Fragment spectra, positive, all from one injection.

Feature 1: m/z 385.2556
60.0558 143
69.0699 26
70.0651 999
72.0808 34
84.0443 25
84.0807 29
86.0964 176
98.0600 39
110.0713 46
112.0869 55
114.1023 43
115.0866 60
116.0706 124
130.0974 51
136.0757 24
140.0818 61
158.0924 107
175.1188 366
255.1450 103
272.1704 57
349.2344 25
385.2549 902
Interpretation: C17H33N6O4+; most likely C17H32N6O4 as [M+H]+. No structure assigned. Retention 1.3 min.
Annotated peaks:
- 70.0651 C4H8N+
- 86.0964 C5H12N+
- 110.0713 C5H8N3+
- 112.0869 C5H10N3+
- 114.1023 C5H12N3+
- 115.0866 C5H11N2O+
- 116.0706 C5H10NO2+
- 130.0974 C5H12N3O+
- 140.0818 C6H10N3O+
- 158.0924 C6H12N3O2+
- 175.1188 C6H15N4O2+
- 255.1450 C11H19N4O3+
- 272.1704 C11H22N5O3+
- 385.2549 precursor
Chance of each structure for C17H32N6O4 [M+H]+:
- leucylprolylarginine, CC(C)CC(N)C(=O)N1CCCC1C(=O)NC(CCCN=C(N)N)C(=O)O (18%)
- Ile-Pro-Arg, CCC(C)C(N)C(=O)N1CCCC1C(=O)NC(CCCN=C(N)N)C(=O)O (12%)
- other (70%)

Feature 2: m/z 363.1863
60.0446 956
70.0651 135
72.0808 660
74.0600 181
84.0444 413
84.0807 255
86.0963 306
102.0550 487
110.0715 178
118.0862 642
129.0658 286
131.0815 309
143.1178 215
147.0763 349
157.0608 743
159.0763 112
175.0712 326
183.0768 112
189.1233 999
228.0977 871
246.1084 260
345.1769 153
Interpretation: C14H27N4O7+; most likely C14H26N4O7 as [M+H]+. No structure assigned. Likely class: Polypeptides. Retention 1.3 min.
Annotated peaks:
- 60.0446 C2H6NO+
- 70.0651 C4H8N+
- 72.0808 C4H10N+
- 74.0600 C3H8NO+
- 84.0444 C4H6NO+
- 84.0807 C5H10N+
- 86.0963 C5H12N+
- 102.0550 C4H8NO2+
- 110.0715 C5H8N3+
- 118.0862 C5H12NO2+
- 129.0658 C5H9N2O2+
- 131.0815 C5H11N2O2+
- 143.1178 C7H15N2O+
- 147.0763 C5H11N2O3+
- 157.0608 C6H9N2O3+
- 159.0763 C6H11N2O3+
- 175.0712 C6H11N2O4+
- 183.0768 C8H11N2O3+
- 189.1233 C8H17N2O3+
- 228.0977 C9H14N3O4+
- 246.1084 C9H16N3O5+
- 345.1769 C14H25N4O6+
Chance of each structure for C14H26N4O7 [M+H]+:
- CC(NC(=O)C(CO)NC(=O)C(N)CO)C(=O)NC(C(=O)O)C(C)C (in silico) (19%)
- other (81%)

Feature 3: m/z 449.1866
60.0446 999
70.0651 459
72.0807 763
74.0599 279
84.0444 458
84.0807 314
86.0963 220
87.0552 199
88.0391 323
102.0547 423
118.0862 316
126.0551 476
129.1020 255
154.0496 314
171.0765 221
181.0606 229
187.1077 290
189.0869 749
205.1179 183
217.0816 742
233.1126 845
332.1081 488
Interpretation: C17H29N4O10+; most likely C17H28N4O10 as [M+H]+. No structure assigned. Retention 1.5 min.
Annotated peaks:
- 60.0446 C2H6NO+
- 70.0651 C4H8N+
- 72.0807 C4H10N+
- 74.0599 C3H8NO+
- 84.0444 C4H6NO+
- 84.0807 C5H10N+
- 86.0963 C5H12N+
- 87.0552 C3H7N2O+
- 88.0391 C3H6NO2+
- 102.0547 C4H8NO2+
- 118.0862 C5H12NO2+
- 126.0551 C6H8NO2+
- 129.1020 C6H13N2O+
- 154.0496 C7H8NO3+
- 171.0765 C7H11N2O3+
- 181.0606 C8H9N2O3+
- 187.1077 C8H15N2O3+
- 189.0869 C7H13N2O4+
- 205.1179 C8H17N2O4+
- 217.0816 C8H13N2O5+
- 233.1126 C9H17N2O5+
- 332.1081 C12H18N3O8+
Chance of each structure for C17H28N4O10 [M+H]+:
- CC(C)C(NC(=O)C(CC(=O)O)NC(=O)C(CCC(=O)O)NC(=O)C(N)CO)C(=O)O (in silico) (14%)
- other (86%)

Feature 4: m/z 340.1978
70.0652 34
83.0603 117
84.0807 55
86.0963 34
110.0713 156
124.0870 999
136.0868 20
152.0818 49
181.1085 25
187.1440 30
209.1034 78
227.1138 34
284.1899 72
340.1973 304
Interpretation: C15H26N5O4+; most likely C15H25N5O4 as [M+H]+. No structure assigned. Retention 1.4 min.
Annotated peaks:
- 83.0603 C4H7N2+
- 84.0807 C5H10N+
- 110.0713 C5H8N3+
- 124.0870 C6H10N3+
- 152.0818 C7H10N3O+
- 209.1034 C9H13N4O2+
- 340.1973 precursor

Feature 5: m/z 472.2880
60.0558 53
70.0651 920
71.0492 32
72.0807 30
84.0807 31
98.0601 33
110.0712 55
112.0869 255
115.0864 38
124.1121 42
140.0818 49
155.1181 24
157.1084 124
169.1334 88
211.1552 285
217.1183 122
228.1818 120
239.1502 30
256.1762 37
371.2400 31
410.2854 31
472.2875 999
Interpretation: C20H38N7O6+; most likely C20H37N7O6 as [M+H]+. No structure assigned. Likely class: Carboxylic acids and derivatives. Retention 1.3 min.
Annotated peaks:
- 70.0651 C4H8N+
- 110.0712 C5H8N3+
- 112.0869 C5H10N3+
- 115.0864 C5H11N2O+
- 124.1121 C8H14N+
- 140.0818 C6H10N3O+
- 157.1084 C6H13N4O+
- 169.1334 C9H17N2O+
- 211.1552 C10H19N4O+
- 217.1183 C9H17N2O4+
- 228.1818 C10H22N5O+
- 472.2875 precursor
Chance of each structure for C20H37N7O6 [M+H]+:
- CC(C)C(NC(=O)C(N)CCCNC(=N)N)C(=O)N1CCCC1C(=O)NC(C(=O)O)C(C)O (in silico) (15%)
- other (85%)

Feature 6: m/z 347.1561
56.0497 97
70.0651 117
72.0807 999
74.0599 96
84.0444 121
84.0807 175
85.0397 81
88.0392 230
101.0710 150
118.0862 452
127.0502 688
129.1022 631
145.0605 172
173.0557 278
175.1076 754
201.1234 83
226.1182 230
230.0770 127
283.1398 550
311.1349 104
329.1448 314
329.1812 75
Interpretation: C13H23N4O7+; most likely C13H22N4O7 as [M+H]+. No structure assigned. Retention 1.4 min.
Annotated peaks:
- 56.0497 C3H6N+
- 70.0651 C4H8N+
- 72.0807 C4H10N+
- 74.0599 C3H8NO+
- 84.0444 C4H6NO+
- 84.0807 C5H10N+
- 85.0397 C3H5N2O+
- 88.0392 C3H6NO2+
- 101.0710 C4H9N2O+
- 118.0862 C5H12NO2+
- 127.0502 C5H7N2O2+
- 129.1022 C6H13N2O+
- 145.0605 C5H9N2O3+
- 173.0557 C6H9N2O4+
- 175.1076 C7H15N2O3+
- 201.1234 C9H17N2O3+
- 226.1182 C10H16N3O3+
- 230.0770 C8H12N3O5+
- 283.1398 C12H19N4O4+
- 311.1349 C13H19N4O5+
- 329.1448 C13H21N4O6+
Chance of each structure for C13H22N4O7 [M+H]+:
- CC(C)C(NC(=O)CNC(=O)C(CC(=O)O)NC(=O)CN)C(=O)O (in silico) (17%)
- other (83%)

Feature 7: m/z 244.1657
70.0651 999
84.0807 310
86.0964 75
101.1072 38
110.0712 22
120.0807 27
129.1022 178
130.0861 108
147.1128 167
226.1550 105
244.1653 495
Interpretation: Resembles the [M+H]+ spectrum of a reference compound (CCCC=CC(=O)NC(CCCCN)C(=O)O, m/z 243.1703); the precursor differs by +N -CH. (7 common, 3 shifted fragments) That gives C11H21N3O3 ([M+H]+). The formula is firmer than the structure. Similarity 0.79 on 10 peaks. Retention 1.3 min.
Annotated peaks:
- 70.0651 C4H8N+
- 84.0807 C5H10N+
- 86.0964 C5H12N+
- 101.1072 C5H13N2+
- 110.0712 C5H8N3+
- 129.1022 C6H13N2O+
- 130.0861 C6H12NO2+
- 147.1128 C6H15N2O2+
- 226.1550 C11H20N3O2+
- 244.1653 precursor

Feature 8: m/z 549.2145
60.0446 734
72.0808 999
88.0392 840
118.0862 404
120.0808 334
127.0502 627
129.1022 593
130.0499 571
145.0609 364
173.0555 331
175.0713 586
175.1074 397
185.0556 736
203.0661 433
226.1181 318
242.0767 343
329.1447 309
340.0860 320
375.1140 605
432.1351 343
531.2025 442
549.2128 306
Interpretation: C20H33N6O12+; most likely C20H32N6O12 as [M+H]+. No structure assigned. Retention 1.6 min.
Annotated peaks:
- 60.0446 C2H6NO+
- 72.0808 C4H10N+
- 88.0392 C3H6NO2+
- 118.0862 C5H12NO2+
- 120.0808 C8H10N+
- 127.0502 C5H7N2O2+
- 129.1022 C6H13N2O+
- 130.0499 C5H8NO3+
- 145.0609 C5H9N2O3+
- 173.0555 C6H9N2O4+
- 175.0713 C6H11N2O4+
- 175.1074 C7H15N2O3+
- 185.0556 C7H9N2O4+
- 203.0661 C7H11N2O5+
- 226.1181 C10H16N3O3+
- 242.0767 C9H12N3O5+
- 375.1140 C13H19N4O9+
- 432.1351 C15H22N5O10+
- 531.2025 C20H31N6O11+
- 549.2128 precursor
Chance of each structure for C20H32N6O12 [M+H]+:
- CC(C)C(NC(=O)CNC(=O)C(CC(=O)O)NC(=O)CNC(=O)C(CO)NC(=O)C(N)CC(=O)O)C(=O)O (in silico) (6%)
- CC(C)C(NC(=O)CNC(=O)C(CC(=O)O)NC(=O)CNC(=O)C(CC(=O)O)NC(=O)C(N)CO)C(=O)O (in silico) (4%)
- other (90%)

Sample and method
Species: Homo sapiens
Instrument: Q Exactive
Treatment: before Trikafta
Clinical group: cystic fibrosis
Data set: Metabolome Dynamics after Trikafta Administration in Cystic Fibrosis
Tags: Cystic fibrosis, TRIKAFTA
